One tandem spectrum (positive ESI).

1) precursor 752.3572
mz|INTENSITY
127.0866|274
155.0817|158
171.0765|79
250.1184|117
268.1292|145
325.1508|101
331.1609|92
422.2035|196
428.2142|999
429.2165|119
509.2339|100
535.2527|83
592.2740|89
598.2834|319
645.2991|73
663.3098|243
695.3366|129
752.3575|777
C41H47FN7O6+ fits the precursor and fragments; [M+H]+ of C41H46FN7O6. Structure not assigned. It comes off at 37 s.

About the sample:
Organism or sample type: Mucilaginibacter sp. OK098
MS platform: Q Exactive
Study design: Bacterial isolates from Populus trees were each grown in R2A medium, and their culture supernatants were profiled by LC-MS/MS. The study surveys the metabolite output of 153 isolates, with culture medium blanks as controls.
Extract: methanol-water (1:1)
Medium: R2A
Material: culture supernatant
Method: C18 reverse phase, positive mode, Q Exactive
Strain: Mucilaginibacter sp. OK098
Project: Populus trees 153 microbial isolates
